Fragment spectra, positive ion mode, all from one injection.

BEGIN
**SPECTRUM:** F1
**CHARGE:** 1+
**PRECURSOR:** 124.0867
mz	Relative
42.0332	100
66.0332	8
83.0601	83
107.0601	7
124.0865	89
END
Composition C6H10N3+; not identified further. Retention 13.9 min.
Peak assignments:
  m/z 42.0332 C2H4N+ (C4H6N2 lost)
  m/z 66.0332 C4H4N+ (C2H6N2 lost)
  m/z 83.0601 C4H7N2+ (C2H3N lost)
  m/z 107.0601 C6H7N2+ (NH3 lost)
  m/z 124.0865 precursor

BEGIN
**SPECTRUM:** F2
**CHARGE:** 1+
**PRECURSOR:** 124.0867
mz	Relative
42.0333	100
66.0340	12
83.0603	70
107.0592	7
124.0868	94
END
Composition C6H10N3+; not identified further. Retention 13.9 min.
Peak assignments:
  m/z 42.0333 C2H4N+ (C4H6N2 lost)
  m/z 66.0340 C4H4N+ (C2H6N2 lost)
  m/z 83.0603 C4H7N2+ (C2H3N lost)
  m/z 107.0592 C6H7N2+ (NH3 lost)
  m/z 124.0868 precursor

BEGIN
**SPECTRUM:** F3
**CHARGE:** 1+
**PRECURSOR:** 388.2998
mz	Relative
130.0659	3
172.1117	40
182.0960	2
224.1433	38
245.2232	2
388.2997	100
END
Composition C28H38N+; not identified further. Retention 13.9 min.
Peak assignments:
  m/z 130.0659 C9H8N+
  m/z 172.1117 C12H14N+
  m/z 182.0960 C13H12N+
  m/z 224.1433 C16H18N+
  m/z 388.2997 precursor

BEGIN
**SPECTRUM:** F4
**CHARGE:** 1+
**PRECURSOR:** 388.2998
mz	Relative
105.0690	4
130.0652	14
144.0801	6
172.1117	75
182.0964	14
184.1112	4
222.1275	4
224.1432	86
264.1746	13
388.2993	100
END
Composition C28H38N+; not identified further. Retention 13.9 min.
Peak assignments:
  m/z 105.0690 C8H9+
  m/z 130.0652 C9H8N+
  m/z 144.0801 C10H10N+
  m/z 172.1117 C12H14N+
  m/z 182.0964 C13H12N+
  m/z 184.1112 C13H14N+
  m/z 222.1275 C16H16N+
  m/z 224.1432 C16H18N+
  m/z 264.1746 C19H22N+
  m/z 388.2993 precursor

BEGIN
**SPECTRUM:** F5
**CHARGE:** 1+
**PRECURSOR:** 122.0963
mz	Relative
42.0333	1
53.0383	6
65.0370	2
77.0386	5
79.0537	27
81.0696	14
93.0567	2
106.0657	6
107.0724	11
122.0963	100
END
Composition C8H12N+; not identified further. Likely class: Pyridines and derivatives. Retention 13.9 min.
Peak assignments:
  m/z 42.0333 C2H4N+ (C6H8 lost)
  m/z 53.0383 C4H5+ (C4H7N lost)
  m/z 77.0386 C6H5+ (C2H7N lost)
  m/z 79.0537 C6H7+ (C2H5N lost)
  m/z 81.0696 C6H9+ (C2H3N lost)
  m/z 106.0657 C7H8N+ (CH4 lost)
  m/z 122.0963 precursor

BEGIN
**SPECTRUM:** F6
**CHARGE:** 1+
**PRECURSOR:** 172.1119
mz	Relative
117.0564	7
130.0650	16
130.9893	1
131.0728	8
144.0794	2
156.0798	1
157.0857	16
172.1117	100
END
Composition C12H14N+; not identified further. Retention 13.9 min.
Peak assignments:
  m/z 130.0650 C9H8N+ (C3H6 lost)
  m/z 144.0794 C10H10N+ (C2H4 lost)
  m/z 156.0798 C11H10N+ (CH4 lost)
  m/z 172.1117 precursor

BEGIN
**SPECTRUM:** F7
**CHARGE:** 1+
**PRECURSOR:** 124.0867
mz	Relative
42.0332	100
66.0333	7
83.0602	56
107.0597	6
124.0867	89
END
Composition C6H10N3+; not identified further. Retention 13.9 min.
Peak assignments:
  m/z 42.0332 C2H4N+ (C4H6N2 lost)
  m/z 66.0333 C4H4N+ (C2H6N2 lost)
  m/z 83.0602 C4H7N2+ (C2H3N lost)
  m/z 107.0597 C6H7N2+ (NH3 lost)
  m/z 124.0867 precursor

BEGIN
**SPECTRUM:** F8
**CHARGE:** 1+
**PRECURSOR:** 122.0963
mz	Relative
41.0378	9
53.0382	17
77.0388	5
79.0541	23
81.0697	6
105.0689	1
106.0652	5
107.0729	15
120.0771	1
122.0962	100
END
Composition C8H12N+; not identified further. Likely class: Pyridines and derivatives. Retention 13.9 min.
Peak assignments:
  m/z 41.0378 C3H5+ (C5H7N lost)
  m/z 53.0382 C4H5+ (C4H7N lost)
  m/z 77.0388 C6H5+ (C2H7N lost)
  m/z 79.0541 C6H7+ (C2H5N lost)
  m/z 81.0697 C6H9+ (C2H3N lost)
  m/z 105.0689 C8H9+ (NH3 lost)
  m/z 106.0652 C7H8N+ (CH4 lost)
  m/z 122.0962 precursor

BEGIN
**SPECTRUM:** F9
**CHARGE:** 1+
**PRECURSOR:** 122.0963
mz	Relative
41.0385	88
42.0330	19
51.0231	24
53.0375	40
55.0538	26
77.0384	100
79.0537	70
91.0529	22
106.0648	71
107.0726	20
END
Ion C8H12N+, likely [M+H]+ of C8H11N; structure open. Retention 13.9 min.
Ranked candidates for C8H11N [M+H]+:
  2,4,6-Trimethylpyridine, Cc1cc(C)nc(C)c1 (0.28)
  2,3,6-trimethylpyridine, Cc1ccc(C)c(C)n1 (0.06)
  2,3,5-Trimethylpyridine, Cc1cnc(C)c(C)c1 (0.04)
  none of these (0.62)
Peak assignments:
  m/z 41.0385 C3H5+ (C5H7N lost)
  m/z 42.0330 C2H4N+ (C6H8 lost)
  m/z 51.0231 C4H3+ (C4H9N lost)
  m/z 53.0375 C4H5+ (C4H7N lost)
  m/z 55.0538 C4H7+ (C4H5N lost)
  m/z 77.0384 C6H5+ (C2H7N lost)
  m/z 79.0537 C6H7+ (C2H5N lost)
  m/z 91.0529 C7H7+ (CH5N lost)
  m/z 106.0648 C7H8N+ (CH4 lost)

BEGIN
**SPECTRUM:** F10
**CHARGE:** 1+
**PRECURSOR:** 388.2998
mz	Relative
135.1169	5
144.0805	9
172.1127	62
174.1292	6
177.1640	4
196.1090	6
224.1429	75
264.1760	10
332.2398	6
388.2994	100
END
Composition C28H38N+; not identified further. Retention 13.9 min.
Peak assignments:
  m/z 135.1169 C10H15+
  m/z 144.0805 C10H10N+
  m/z 172.1127 C12H14N+
  m/z 177.1640 C13H21+
  m/z 224.1429 C16H18N+
  m/z 264.1760 C19H22N+
  m/z 388.2994 precursor

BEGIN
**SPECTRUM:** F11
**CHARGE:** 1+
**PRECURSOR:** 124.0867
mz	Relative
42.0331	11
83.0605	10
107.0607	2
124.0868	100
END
Composition C6H10N3+; not identified further. Retention 13.9 min.
Peak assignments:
  m/z 42.0331 C2H4N+ (C4H6N2 lost)
  m/z 83.0605 C4H7N2+ (C2H3N lost)
  m/z 107.0607 C6H7N2+ (NH3 lost)
  m/z 124.0868 precursor

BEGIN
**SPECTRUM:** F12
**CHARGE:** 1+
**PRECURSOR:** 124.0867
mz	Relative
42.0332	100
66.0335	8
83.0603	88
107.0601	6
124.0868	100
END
Composition C6H10N3+; not identified further. Retention 13.9 min.
Peak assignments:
  m/z 42.0332 C2H4N+ (C4H6N2 lost)
  m/z 66.0335 C4H4N+ (C2H6N2 lost)
  m/z 83.0603 C4H7N2+ (C2H3N lost)
  m/z 107.0601 C6H7N2+ (NH3 lost)
  m/z 124.0868 precursor

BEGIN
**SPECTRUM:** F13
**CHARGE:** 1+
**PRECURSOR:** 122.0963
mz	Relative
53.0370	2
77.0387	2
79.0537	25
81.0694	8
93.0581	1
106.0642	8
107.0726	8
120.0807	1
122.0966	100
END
Composition C8H12N+; not identified further. Retention 13.9 min.
Peak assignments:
  m/z 77.0387 C6H5+ (C2H7N lost)
  m/z 79.0537 C6H7+ (C2H5N lost)
  m/z 81.0694 C6H9+ (C2H3N lost)
  m/z 106.0642 C7H8N+ (CH4 lost)
  m/z 122.0966 precursor

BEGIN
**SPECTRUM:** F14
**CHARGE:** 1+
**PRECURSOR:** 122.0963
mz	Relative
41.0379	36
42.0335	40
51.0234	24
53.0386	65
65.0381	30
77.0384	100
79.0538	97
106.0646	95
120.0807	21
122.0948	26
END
Composition C8H12N+; not identified further. Likely class: Pyridines and derivatives. Retention 13.9 min.
Peak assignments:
  m/z 41.0379 C3H5+ (C5H7N lost)
  m/z 42.0335 C2H4N+ (C6H8 lost)
  m/z 51.0234 C4H3+ (C4H9N lost)
  m/z 53.0386 C4H5+ (C4H7N lost)
  m/z 65.0381 C5H5+ (C3H7N lost)
  m/z 77.0384 C6H5+ (C2H7N lost)
  m/z 79.0538 C6H7+ (C2H5N lost)
  m/z 106.0646 C7H8N+ (CH4 lost)
  m/z 122.0948 precursor

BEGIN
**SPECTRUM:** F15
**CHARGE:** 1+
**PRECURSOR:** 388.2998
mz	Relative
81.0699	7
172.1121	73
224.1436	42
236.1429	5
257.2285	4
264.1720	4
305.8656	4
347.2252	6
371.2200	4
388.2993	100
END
Composition C28H38N+; not identified further. Retention 13.9 min.
Peak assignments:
  m/z 81.0699 C6H9+
  m/z 172.1121 C12H14N+
  m/z 224.1436 C16H18N+
  m/z 236.1429 C17H18N+
  m/z 264.1720 C19H22N+
  m/z 388.2993 precursor

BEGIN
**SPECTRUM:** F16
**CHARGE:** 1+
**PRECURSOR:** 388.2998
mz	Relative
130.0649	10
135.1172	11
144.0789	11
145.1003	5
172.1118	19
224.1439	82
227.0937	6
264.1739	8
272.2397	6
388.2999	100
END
Composition C28H38N+; not identified further. Retention 13.9 min.
Peak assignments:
  m/z 130.0649 C9H8N+
  m/z 135.1172 C10H15+
  m/z 145.1003 C11H13+
  m/z 172.1118 C12H14N+
  m/z 224.1439 C16H18N+
  m/z 264.1739 C19H22N+
  m/z 388.2999 precursor

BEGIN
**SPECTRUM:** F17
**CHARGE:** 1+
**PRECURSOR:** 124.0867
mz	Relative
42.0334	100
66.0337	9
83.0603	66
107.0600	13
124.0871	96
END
Composition C6H10N3+; not identified further. Retention 14.0 min.
Peak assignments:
  m/z 42.0334 C2H4N+ (C4H6N2 lost)
  m/z 66.0337 C4H4N+ (C2H6N2 lost)
  m/z 83.0603 C4H7N2+ (C2H3N lost)
  m/z 107.0600 C6H7N2+ (NH3 lost)
  m/z 124.0871 precursor

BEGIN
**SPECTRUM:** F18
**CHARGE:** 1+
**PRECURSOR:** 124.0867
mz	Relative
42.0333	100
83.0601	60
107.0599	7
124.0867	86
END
Composition C6H10N3+; not identified further. Retention 14.0 min.
Peak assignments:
  m/z 42.0333 C2H4N+ (C4H6N2 lost)
  m/z 83.0601 C4H7N2+ (C2H3N lost)
  m/z 107.0599 C6H7N2+ (NH3 lost)
  m/z 124.0867 precursor

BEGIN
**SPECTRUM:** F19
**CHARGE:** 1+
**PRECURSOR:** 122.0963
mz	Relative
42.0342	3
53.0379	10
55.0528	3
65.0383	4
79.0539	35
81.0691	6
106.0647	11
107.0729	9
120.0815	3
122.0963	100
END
Ion C8H12N+, likely [M+H]+ of C8H11N; structure open. Likely class: Pyridines and derivatives. Retention 14.0 min.
Ranked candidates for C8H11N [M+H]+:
  2,4,6-Trimethylpyridine, Cc1cc(C)nc(C)c1 (0.48)
  2,3,6-trimethylpyridine, Cc1ccc(C)c(C)n1 (0.06)
  none of these (0.46)
Peak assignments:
  m/z 42.0342 C2H4N+ (C6H8 lost)
  m/z 53.0379 C4H5+ (C4H7N lost)
  m/z 55.0528 C4H7+ (C4H5N lost)
  m/z 65.0383 C5H5+ (C3H7N lost)
  m/z 79.0539 C6H7+ (C2H5N lost)
  m/z 81.0691 C6H9+ (C2H3N lost)
  m/z 106.0647 C7H8N+ (CH4 lost)
  m/z 122.0963 precursor

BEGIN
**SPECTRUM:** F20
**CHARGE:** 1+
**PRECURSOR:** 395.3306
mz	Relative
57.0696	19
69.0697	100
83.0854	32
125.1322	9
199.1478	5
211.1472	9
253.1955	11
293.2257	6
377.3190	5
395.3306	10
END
Composition C28H43O+; not identified further. Likely class: Steroids and steroid derivatives. Retention 14.0 min.
Peak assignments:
  m/z 57.0696 C4H9+
  m/z 69.0697 C5H9+
  m/z 83.0854 C6H11+
  m/z 125.1322 C9H17+
  m/z 199.1478 C15H19+
  m/z 211.1472 C16H19+
  m/z 253.1955 C19H25+
  m/z 293.2257 C22H29+
  m/z 377.3190 C28H41+ (H2O lost)
  m/z 395.3306 precursor

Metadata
Organism: Aspergillus section Flavi
Acquired on: Agilent Quadrupole Time-of-Flight LC/MS
Preparation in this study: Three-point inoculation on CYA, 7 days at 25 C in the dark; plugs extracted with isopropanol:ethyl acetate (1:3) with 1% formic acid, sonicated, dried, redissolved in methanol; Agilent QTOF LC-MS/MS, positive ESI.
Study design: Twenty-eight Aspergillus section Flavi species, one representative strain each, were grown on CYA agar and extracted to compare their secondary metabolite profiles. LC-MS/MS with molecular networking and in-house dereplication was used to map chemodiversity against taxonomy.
Run details: time: 7 days; extract: isopropanol:ethyl acetate (1:3) with 1% formic acid; material: agar culture plugs; medium: Czapek yeast agar (CYA)
Study: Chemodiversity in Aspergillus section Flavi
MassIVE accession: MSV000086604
